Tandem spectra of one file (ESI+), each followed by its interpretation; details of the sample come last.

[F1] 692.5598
184.0726 [100] | 185.0800 [12] (C9H13O4+) | 692.5612 [10] (C38H79NO7P+ precursor) | 311.2874 [9] | 254.1976 [8] | 203.0640 [8] | 321.1221 [7] | 690.5793 [7] | 659.6275 [7] | 690.5298 [6] | 689.5284 [6] | 690.4668 [5] | 454.3282 [5] (C22H49NO6P+) | 402.2639 [5] (C17H41NO7P+)
Level 3: PC O-30:0 | C38H78NO7P | [M+H]+. Eluted at 13.0 min.

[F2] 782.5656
184.0727 [100] | 782.5677 [49] (C42H82NNaO8P+ precursor) | 146.9812 [33] (C2H5NaO4P+) | 723.4916 [27] (C39H73NaO8P+) | 599.4990 [22] | 577.5191 [12] | 600.5015 [11] | 724.4979 [10] | 725.4991 [8] | 185.0771 [6] | 780.5490 [5] | 578.5231 [5] | 597.4867 [4] | 721.4807 [4] | 389.3038 [4]
C42H82NO8P, [M+Na]+: PC 34:1 or an isomer (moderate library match). Sum composition; the individual chains are not resolved. Eluted at 13.1 min.

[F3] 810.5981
184.0731 [100] | 810.5971 [24] (C44H86NNaO8P+ precursor) | 751.5228 [9] (C41H77NaO8P+) | 627.5308 [8] | 808.5800 [7] | 185.0753 [6] | 146.9814 [5] (C2H5NaO4P+) | 752.5281 [5]
Composition C44H86NNaO8P+; not identified further. Class: Glycerophospholipids. Estimated probability 0.95. Eluted at 13.2 min.

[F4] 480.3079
339.2879 [100] (C21H39O3+) | 121.1007 [17] (C9H13+) | 264.2691 [17] (C18H34N+) | 308.2919 [17] (C20H38NO+) | 247.2396 [16] (C18H31+) | 96.0916 [15] | 123.1148 [15] | 135.1206 [14] | 229.0209 [13] | 286.8429 [11] | 174.9606 [11] | 340.2959 [11] | 319.1137 [11] | 400.2590 [11] (C21H39NO4P+) | 139.1234 [10] | 355.3127 [10] | 230.0821 [10] | 267.8507 [10] | 279.8327 [10] | 284.0730 [10] | 224.9412 [9] | 243.8109 [9]
lysophosphatidylethanolamine; LPE 18:1; C23H46NO7P; [M+H]+. Eluted at 13.4 min.

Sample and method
Organism: Homo sapiens
Instrument: maXis
Preparation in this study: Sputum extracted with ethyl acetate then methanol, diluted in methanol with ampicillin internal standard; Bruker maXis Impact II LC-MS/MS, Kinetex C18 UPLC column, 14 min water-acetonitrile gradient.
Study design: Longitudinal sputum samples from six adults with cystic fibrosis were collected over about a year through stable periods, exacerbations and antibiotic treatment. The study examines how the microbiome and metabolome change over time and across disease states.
Sample: material: sputum; extract: ethyl acetate and methanol; clinical group: cystic fibrosis; method: Bruker maXis Impact II, C18 reversed-phase LC-MS/MS
Study: Longitudinal CF Sputum Samples
